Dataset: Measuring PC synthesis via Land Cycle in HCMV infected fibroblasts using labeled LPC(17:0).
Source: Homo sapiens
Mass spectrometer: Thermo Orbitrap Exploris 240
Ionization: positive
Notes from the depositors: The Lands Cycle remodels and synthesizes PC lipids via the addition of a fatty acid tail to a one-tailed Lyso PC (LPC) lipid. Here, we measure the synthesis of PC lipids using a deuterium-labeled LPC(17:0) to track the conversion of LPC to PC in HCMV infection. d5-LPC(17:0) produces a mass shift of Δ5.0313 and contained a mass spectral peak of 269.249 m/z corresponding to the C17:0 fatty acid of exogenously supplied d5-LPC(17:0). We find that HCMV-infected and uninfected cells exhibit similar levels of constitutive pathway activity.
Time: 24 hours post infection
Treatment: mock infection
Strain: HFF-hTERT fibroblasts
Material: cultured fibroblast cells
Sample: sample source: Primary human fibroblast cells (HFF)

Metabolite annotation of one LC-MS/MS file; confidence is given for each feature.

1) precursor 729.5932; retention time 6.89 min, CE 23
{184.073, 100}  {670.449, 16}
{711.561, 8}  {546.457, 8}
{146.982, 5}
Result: [M+H]+ of SM 36:2;O2, C41H81N2O6P.
Peaks: 184.073 = C5H15NO4P+

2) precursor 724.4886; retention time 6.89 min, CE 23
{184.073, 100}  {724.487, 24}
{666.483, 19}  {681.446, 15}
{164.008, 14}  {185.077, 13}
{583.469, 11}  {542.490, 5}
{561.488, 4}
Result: Ion formula C38H72NNaO8P+; adduct and structure open.
Peaks: 164.008 = C2H8NNaO4P+ | 542.490 = C34H65NNaO2+ | 583.469 = C36H64NaO4+ | 666.483 = C36H70NNaO6P+ (C2H2O2 lost) | 681.446 = C36H67NaO8P+ (C2H5N lost) | 724.487 = precursor

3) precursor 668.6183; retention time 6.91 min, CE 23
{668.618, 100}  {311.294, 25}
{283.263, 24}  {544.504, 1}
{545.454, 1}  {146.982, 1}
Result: Ion formula C41H82NO5+; adduct and structure open.
Peaks: 283.263 = C18H35O2+ | 311.294 = C20H39O2+ | 668.618 = precursor

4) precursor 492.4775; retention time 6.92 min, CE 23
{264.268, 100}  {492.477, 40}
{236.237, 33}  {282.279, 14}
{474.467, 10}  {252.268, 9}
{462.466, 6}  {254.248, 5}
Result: Ion formula C32H62NO2+; adduct and structure open.
Peaks: 236.237 = C16H30N+ | 252.268 = C17H34N+ | 254.248 = C16H32NO+ | 264.268 = C18H34N+ | 282.279 = C18H36NO+ | 462.466 = C31H60NO+ (CH2O lost) | 474.467 = C32H60NO+ (H2O lost) | 492.477 = precursor

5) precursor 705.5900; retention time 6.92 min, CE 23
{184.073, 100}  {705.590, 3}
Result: Ion formula C39H82N2O6P+; adduct and structure open.
Peaks: 184.073 = C5H15NO4P+ | 705.590 = precursor

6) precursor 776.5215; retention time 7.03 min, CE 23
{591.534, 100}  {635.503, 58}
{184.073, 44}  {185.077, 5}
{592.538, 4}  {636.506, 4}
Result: Ion formula C44H75NO8P+; adduct and structure open.
Peaks: 184.073 = C5H15NO4P+ | 591.534 = C38H71O4+ | 635.503 = C42H67O4+

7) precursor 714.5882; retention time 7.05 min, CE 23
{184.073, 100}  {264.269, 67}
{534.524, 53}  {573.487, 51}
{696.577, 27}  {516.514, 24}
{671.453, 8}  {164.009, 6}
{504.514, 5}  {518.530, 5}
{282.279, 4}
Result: Fragments are those of a hexosylceramide. Mass fits HexCer 18:1;O2/17:0, C41H79NO8, as [M+H]+.
Peaks: 264.269 = C18H34N+ | 282.279 = C18H36NO+ | 504.514 = C34H66NO+ | 516.514 = C35H66NO+ | 518.530 = C35H68NO+ | 534.524 = C35H68NO2+ | 696.577 = C41H78NO7+ (H2O lost)

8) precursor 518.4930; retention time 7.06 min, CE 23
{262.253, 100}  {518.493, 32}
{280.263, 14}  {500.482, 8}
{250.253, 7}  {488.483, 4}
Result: Ion formula C34H64NO2+; adduct and structure open.
Peaks: 250.253 = C17H32N+ | 262.253 = C18H32N+ | 280.263 = C18H34NO+ | 488.483 = C33H62NO+ (CH2O lost) | 500.482 = C34H62NO+ (H2O lost) | 518.493 = precursor

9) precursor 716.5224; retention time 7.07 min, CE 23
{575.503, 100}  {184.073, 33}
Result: Ion formula C39H75NO8P+; adduct and structure open.
Peaks: 184.073 = C5H15NO4P+ | 575.503 = C37H67O4+

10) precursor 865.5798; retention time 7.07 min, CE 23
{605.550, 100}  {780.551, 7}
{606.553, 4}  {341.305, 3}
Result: Ion C45H86O13P+, likely [M+H]+ of C45H85O13P; structure open.
Peaks: 605.550 = C39H73O4+

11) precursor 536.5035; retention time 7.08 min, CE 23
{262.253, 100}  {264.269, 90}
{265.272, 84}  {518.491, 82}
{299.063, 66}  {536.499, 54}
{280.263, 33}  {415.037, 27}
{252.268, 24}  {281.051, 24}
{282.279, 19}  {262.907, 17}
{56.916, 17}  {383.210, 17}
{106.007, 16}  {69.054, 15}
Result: Level 3: Cer 34:2;O2 | C34H65NO3 | [M+H]+.
Peaks: 252.268 = C17H34N+ | 262.253 = C18H32N+ | 264.269 = C18H34N+ | 280.263 = C18H34NO+ | 282.279 = C18H36NO+ | 518.491 = C34H64NO2+ (H2O lost) | 536.499 = precursor

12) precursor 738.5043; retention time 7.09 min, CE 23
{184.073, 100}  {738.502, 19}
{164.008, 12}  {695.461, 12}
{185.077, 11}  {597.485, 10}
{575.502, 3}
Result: Ion formula C39H74NNaO8P+; adduct and structure open. Class: Glycerophospholipids. Another ion of the same compound would help confirm this.
Peaks: 164.008 = C2H8NNaO4P+ | 695.461 = C37H69NaO8P+ (C2H5N lost) | 738.502 = precursor

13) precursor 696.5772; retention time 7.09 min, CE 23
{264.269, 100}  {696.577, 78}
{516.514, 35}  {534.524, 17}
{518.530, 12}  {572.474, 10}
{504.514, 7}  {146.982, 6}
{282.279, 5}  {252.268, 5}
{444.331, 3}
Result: Ion formula C41H78NO7+; adduct and structure open. May be an in-source fragment of 7.
Peaks: 252.268 = C17H34N+ | 264.269 = C18H34N+ | 282.279 = C18H36NO+ | 504.514 = C34H66NO+ | 516.514 = C35H66NO+ | 518.530 = C35H68NO+ | 534.524 = C35H68NO2+ | 696.577 = precursor

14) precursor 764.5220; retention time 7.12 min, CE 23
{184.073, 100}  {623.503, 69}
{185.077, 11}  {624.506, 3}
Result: Ion formula C43H75NO8P+; adduct and structure open.
Peaks: 184.073 = C5H15NO4P+ | 623.503 = C41H67O4+

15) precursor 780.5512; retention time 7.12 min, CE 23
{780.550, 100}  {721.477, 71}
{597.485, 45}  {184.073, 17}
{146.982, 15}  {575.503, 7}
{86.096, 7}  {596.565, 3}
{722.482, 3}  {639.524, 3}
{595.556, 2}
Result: Ion formula C42H80NNaO8P+; adduct and structure open. Class: Glycerophospholipids.
Peaks: 86.096 = C5H12N+ | 146.982 = C2H5NaO4P+ | 575.503 = C37H67O4+ | 721.477 = C39H71NaO8P+ (C3H9N lost) | 780.550 = precursor

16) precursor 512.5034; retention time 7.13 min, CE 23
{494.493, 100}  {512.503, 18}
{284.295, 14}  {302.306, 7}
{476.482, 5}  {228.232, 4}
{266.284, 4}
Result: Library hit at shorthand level: Cer 32:0;O2 | C32H65NO3 | [M+H]+. Only the total of carbons and double bonds is known.
Peaks: 228.232 = C14H30NO+ | 266.284 = C18H36N+ | 284.295 = C18H38NO+ | 302.306 = C18H40NO2+ | 476.482 = C32H62NO+ (2 H2O lost) | 494.493 = C32H64NO2+ (H2O lost) | 512.503 = precursor

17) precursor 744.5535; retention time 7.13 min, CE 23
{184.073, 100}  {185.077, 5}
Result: Ion C41H79NO8P+, likely [M+H]+ of C41H78NO8P; structure open.
Peaks: 184.073 = C5H15NO4P+

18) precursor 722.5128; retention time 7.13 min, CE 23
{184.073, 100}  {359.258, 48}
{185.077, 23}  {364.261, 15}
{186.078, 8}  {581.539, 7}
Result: Ion formula C41H73NO7P+; adduct and structure open. Class: Glycerophospholipids.
Peaks: 184.073 = C5H15NO4P+ | 359.258 = C23H35O3+ | 364.261 = C18H39NO4P+

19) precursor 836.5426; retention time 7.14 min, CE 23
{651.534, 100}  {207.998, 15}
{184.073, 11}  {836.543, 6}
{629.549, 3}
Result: Ion C46H79NO10P+, likely [M+H]+ of C46H78NO10P; structure open.
Peaks: 184.073 = C5H15NO4P+ | 836.543 = precursor

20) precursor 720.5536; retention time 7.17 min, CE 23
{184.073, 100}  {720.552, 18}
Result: [M+H]+ of PC 31:0, C39H78NO8P.
Peaks: 184.073 = C5H15NO4P+ | 720.552 = precursor

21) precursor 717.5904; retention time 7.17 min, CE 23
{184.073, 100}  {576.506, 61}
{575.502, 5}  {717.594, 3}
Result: Ion C40H82N2O6P+, likely [M+H]+ of C40H81N2O6P; structure open.
Peaks: 184.073 = C5H15NO4P+ | 717.594 = precursor

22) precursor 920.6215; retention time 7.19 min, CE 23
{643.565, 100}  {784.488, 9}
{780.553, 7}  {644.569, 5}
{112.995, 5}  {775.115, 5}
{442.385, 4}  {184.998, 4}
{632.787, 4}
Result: PI 39:3, C48H87O13P, [M+NH4]+; phosphatidylinositol by its class-specific fragments.
Peaks: 643.565 = C42H75O4+

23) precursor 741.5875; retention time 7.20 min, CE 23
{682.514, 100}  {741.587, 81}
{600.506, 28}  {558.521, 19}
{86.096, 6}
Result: Ion C40H83N2NaO6P+, likely [M+Na]+ of C40H83N2O6P; structure open.
Peaks: 86.096 = C5H12N+ | 558.521 = C35H69NNaO2+ | 682.514 = C37H74NNaO6P+ (C3H9N lost) | 741.587 = precursor

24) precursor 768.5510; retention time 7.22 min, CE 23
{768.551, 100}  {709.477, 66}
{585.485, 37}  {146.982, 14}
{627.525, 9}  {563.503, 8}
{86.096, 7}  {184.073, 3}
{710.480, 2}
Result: [M+Na]+ of PC 33:1, C41H80NO8P.
Peaks: 86.096 = C5H12N+ | 146.982 = C2H5NaO4P+ | 563.503 = C36H67O4+ | 585.485 = C36H66NaO4+ | 709.477 = C38H71NaO8P+ (C3H9N lost) | 768.551 = precursor

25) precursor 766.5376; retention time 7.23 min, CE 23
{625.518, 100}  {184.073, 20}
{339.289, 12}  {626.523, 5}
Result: Ion formula C43H77NO8P+; adduct and structure open. Class: Glycerophospholipids.
Peaks: 184.073 = C5H15NO4P+ | 339.289 = C21H39O3+ | 625.518 = C41H69O4+
